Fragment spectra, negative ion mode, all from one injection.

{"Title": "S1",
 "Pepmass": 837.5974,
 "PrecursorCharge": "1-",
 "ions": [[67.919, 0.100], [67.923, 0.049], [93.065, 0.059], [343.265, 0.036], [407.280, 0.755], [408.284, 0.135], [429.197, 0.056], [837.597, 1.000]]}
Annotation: Unknown. RT 608 s. CE 30.

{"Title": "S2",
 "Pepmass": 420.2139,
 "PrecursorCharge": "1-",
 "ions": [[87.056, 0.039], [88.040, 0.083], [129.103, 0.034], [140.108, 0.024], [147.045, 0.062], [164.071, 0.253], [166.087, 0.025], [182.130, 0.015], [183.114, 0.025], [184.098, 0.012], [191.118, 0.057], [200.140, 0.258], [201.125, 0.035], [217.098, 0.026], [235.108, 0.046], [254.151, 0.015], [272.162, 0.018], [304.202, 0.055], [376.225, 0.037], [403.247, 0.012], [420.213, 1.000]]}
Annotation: Likely formula C21H31N3O6 ([M-H]-, ion C21H30N3O6-). Confidence 0.99. RT 598 s. CE 30.
Candidates for C21H31N3O6 [M-H]-, with the chance of each: CC(C)CC(NC(=O)C(C)O)C(=O)NC(C)C(=O)NC(Cc1ccccc1)C(=O)O (in silico), p=8%; CCC(C)C(NC(=O)C(C)O)C(=O)NC(C)C(=O)NC(Cc1ccccc1)C(=O)O (in silico), p=4%; something else, p=88%
Fragment ions: 87.056 C3H7N2O-; 88.040 C3H6NO2-; 129.103 C6H13N2O-; 140.108 C8H14NO-; 147.045 C9H7O2-; 164.071 C9H10NO2-; 166.087 C9H12NO2-; 182.130 C9H16N3O-; 183.114 C9H15N2O2-; 184.098 C9H14NO3-; 191.118 C11H15N2O-; 200.140 C9H18N3O2-; 201.125 C9H17N2O3-; 217.098 C12H13N2O2-; 235.108 C12H15N2O3- (loss of C9H15NO3); 254.151 C12H20N3O3- (loss of C9H10O3); 272.162 C12H22N3O4- (loss of C9H8O2); 304.202 C17H26N3O2- (loss of C4H4O4); 376.225 C20H30N3O4- (loss of CO2); 420.213 precursor

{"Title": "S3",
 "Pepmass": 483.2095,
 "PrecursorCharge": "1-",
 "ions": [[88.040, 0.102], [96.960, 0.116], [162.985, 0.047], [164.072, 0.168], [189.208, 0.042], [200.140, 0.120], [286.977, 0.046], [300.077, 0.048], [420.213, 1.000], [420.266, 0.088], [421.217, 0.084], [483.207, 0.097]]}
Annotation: No confident match or formula. RT 597 s. CE 30.

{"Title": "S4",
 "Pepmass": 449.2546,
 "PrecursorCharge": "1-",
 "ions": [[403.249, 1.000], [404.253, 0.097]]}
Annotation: Ion formula C25H37O7-; adduct and structure open. Confidence 0.93. RT 648 s. CE 30.
Fragment ions: 403.249 C24H35O5- (loss of CH2O2)

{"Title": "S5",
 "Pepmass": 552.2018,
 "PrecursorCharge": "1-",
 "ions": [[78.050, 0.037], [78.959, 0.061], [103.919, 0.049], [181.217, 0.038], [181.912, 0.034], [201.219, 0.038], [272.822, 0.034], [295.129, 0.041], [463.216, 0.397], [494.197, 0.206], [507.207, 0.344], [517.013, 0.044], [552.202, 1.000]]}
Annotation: Unassigned. RT 608 s. CE 30.

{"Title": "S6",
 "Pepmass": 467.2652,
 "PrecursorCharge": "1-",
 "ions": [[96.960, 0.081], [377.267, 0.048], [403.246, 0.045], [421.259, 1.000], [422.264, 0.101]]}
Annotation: Ion formula C25H39O8-; adduct and structure open. Likely class: Steroids and steroid derivatives. Confidence 1.00. RT 618 s. CE 30.
Fragment ions: 421.259 C24H37O6- (loss of CH2O2)

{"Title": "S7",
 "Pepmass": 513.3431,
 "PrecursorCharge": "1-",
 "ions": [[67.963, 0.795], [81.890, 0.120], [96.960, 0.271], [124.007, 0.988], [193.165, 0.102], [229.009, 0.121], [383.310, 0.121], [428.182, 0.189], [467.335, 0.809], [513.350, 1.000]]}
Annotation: No confident match or formula. RT 644 s. CE 30.

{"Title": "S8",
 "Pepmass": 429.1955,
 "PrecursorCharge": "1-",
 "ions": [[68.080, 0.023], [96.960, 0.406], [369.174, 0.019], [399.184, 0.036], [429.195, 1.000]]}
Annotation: Likely formula C21H34O7S ([M-H]-, ion C21H33O7S-). Likely class: Steroids and steroid derivatives. Confidence 0.93. RT 618 s. CE 30.
Candidates for C21H34O7S [M-H]-, with the chance of each: CC12CCC(OS(=O)(=O)O)CC1CCC1C2CCC2(C)C1CCC2(O)C(=O)CO, p=28%; ptilosteroid C, C=CC1CC(O)C2C3CCC4C(O)C(O)C(OS(=O)(=O)O)CC4(C)C3CCC12C, p=7%; Ptilosteroid B, C=CC1C(O)CC2C3CCC4C(O)C(O)C(OS(=O)(=O)O)CC4(C)C3CCC12C, p=4%; something else, p=61%
Fragment ions: 96.960 HO4S-; 369.174 C19H29O5S- (loss of C2H4O2); 399.184 C20H31O6S- (loss of CH2O); 429.195 precursor

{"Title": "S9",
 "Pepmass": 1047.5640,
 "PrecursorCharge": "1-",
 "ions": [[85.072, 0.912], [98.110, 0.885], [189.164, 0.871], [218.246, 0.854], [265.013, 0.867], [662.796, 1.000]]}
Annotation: Unknown. RT 624 s. CE 30.

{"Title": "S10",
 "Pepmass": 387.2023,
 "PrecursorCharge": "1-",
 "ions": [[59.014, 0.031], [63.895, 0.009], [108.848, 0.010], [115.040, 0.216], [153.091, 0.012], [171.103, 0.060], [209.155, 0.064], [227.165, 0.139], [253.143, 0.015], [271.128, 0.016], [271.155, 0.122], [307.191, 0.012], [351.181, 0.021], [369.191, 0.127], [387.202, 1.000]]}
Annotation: Likely formula C19H32O8 ([M-H]-, ion C19H31O8-). Likely class: Fatty Acyls. Confidence 0.99. RT 641 s. CE 30.
Fragment ions: 59.014 C2H3O2-; 115.040 C5H7O3-; 153.091 C9H13O2-; 171.103 C9H15O3-; 209.155 C13H21O2- (loss of C6H10O6); 227.165 C13H23O3- (loss of C6H8O5); 253.143 C14H21O4- (loss of C5H10O4); 271.155 C14H23O5- (loss of C5H8O3); 307.191 C18H27O4- (loss of CH4O4); 351.181 C19H27O6- (loss of 2 H2O); 369.191 C19H29O7- (loss of H2O); 387.202 precursor

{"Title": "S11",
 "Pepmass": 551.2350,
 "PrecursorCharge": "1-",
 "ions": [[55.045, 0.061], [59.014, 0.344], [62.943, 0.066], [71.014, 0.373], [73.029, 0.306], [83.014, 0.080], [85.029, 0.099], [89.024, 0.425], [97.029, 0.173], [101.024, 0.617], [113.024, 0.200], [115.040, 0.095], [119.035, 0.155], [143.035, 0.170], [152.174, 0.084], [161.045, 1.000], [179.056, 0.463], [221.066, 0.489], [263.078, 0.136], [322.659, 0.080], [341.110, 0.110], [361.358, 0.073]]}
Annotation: Likely formula C23H38O12 ([M+HCOO]-, ion C24H39O14-). Confidence 0.86. RT 617 s. CE 30.
Fragment ions: 59.014 C2H3O2-; 71.014 C3H3O2-; 73.029 C3H5O2-; 83.014 C4H3O2-; 85.029 C4H5O2-; 89.024 C3H5O3-; 97.029 C5H5O2-; 101.024 C4H5O3-; 113.024 C5H5O3-; 115.040 C5H7O3-; 119.035 C4H7O4-; 143.035 C6H7O4-; 161.045 C6H9O5-; 179.056 C6H11O6-; 221.066 C8H13O7-; 263.078 C10H15O8-

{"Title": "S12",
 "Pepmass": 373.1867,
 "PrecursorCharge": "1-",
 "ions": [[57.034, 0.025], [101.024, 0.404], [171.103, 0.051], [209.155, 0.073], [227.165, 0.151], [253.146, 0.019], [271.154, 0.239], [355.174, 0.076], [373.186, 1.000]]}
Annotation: Ion formula C18H29O8-; adduct and structure open. Confidence 1.00. RT 615 s. CE 30.
Fragment ions: 57.034 C3H5O-; 101.024 C4H5O3-; 171.103 C9H15O3-; 209.155 C13H21O2- (loss of C5H8O6); 227.165 C13H23O3- (loss of C5H6O5); 271.154 C14H23O5- (loss of C4H6O3); 373.186 precursor

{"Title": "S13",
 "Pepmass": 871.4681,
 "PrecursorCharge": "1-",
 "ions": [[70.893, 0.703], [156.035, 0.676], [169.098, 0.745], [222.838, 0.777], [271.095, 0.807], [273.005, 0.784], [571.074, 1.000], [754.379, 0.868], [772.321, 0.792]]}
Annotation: No confident match or formula. RT 601 s. CE 30.

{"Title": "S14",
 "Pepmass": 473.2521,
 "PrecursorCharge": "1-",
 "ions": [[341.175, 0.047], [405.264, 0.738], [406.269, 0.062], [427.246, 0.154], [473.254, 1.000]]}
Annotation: Ion formula C25H38NaO7-; adduct and structure open. This ion alone may not settle the call. Confidence 0.98. RT 635 s. CE 30.
Fragment ions: 405.264 C24H37O5- (loss of CHNaO2); 427.246 C24H36NaO5- (loss of CH2O2); 473.254 precursor

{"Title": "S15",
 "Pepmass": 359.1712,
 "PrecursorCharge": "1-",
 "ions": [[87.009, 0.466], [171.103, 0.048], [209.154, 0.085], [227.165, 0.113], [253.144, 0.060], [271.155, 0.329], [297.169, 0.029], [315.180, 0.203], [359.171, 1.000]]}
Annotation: Ion formula C17H27O8-; adduct and structure open. Confidence 1.00. RT 595 s. CE 30.
Fragment ions: 87.009 C3H3O3-; 171.103 C9H15O3- (loss of C8H12O5); 209.154 C13H21O2- (loss of C4H6O6); 227.165 C13H23O3- (loss of C4H4O5); 253.144 C14H21O4- (loss of C3H6O4); 271.155 C14H23O5- (loss of C3H4O3); 315.180 C16H27O6- (loss of CO2); 359.171 precursor

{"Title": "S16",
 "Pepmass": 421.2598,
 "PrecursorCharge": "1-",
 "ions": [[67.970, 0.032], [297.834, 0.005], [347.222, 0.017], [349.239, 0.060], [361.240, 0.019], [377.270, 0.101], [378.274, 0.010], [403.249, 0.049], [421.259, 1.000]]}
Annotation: Ion formula C24H37O6-; adduct and structure open. Confidence 1.00. RT 618 s. CE 30.
Fragment ions: 347.222 C21H31O4- (loss of C3H6O2); 349.239 C21H33O4- (loss of C3H4O2); 377.270 C23H37O4- (loss of CO2); 403.249 C24H35O5- (loss of H2O); 421.259 precursor

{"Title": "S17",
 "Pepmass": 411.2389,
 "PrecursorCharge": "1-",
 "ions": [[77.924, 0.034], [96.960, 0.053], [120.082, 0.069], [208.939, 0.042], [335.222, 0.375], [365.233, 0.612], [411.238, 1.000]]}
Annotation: Ion formula C22H35O7-; adduct and structure open. Likely class: Steroids and steroid derivatives. Confidence 1.00. RT 611 s. CE 30.
Fragment ions: 335.222 C20H31O4- (loss of C2H4O3); 365.233 C21H33O5- (loss of CH2O2); 411.238 precursor

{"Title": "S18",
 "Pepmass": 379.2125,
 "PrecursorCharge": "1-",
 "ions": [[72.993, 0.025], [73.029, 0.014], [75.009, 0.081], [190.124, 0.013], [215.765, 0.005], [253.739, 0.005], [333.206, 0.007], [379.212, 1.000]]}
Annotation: Ion formula C21H31O6-; adduct and structure open. Likely class: Steroids and steroid derivatives. Confidence 0.99. RT 639 s. CE 30.
Fragment ions: 72.993 C2HO3-; 73.029 C3H5O2-; 75.009 C2H3O3-; 333.206 C20H29O4- (loss of CH2O2); 379.212 precursor

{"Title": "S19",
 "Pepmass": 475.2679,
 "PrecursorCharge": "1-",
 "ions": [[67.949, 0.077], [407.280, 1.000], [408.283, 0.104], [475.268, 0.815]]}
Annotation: Ion formula C25H40NaO7-; adduct and structure open. This ion alone may not settle the call. Confidence 0.97. RT 605 s. CE 30.
Fragment ions: 407.280 C24H39O5- (loss of CHNaO2); 475.268 precursor

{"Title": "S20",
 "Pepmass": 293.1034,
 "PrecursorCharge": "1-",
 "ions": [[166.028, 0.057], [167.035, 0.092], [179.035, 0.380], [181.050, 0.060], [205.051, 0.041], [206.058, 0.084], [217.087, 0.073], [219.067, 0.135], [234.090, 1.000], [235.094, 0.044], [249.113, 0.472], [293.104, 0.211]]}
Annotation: Ion formula C15H17O6-; adduct and structure open. Confidence 0.94. RT 624 s. CE 30.
Fragment ions: 167.035 C8H7O4- (loss of C7H10O2); 179.035 C9H7O4- (loss of C6H10O2); 181.050 C9H9O4- (loss of C6H8O2); 205.051 C11H9O4- (loss of C4H8O2); 217.087 C13H13O3- (loss of C2H4O3); 234.090 C13H14O4-•; 249.113 C14H17O4- (loss of CO2); 293.104 precursor

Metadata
Instrument: Thermo Scientific Q Exactive Plus
MassIVE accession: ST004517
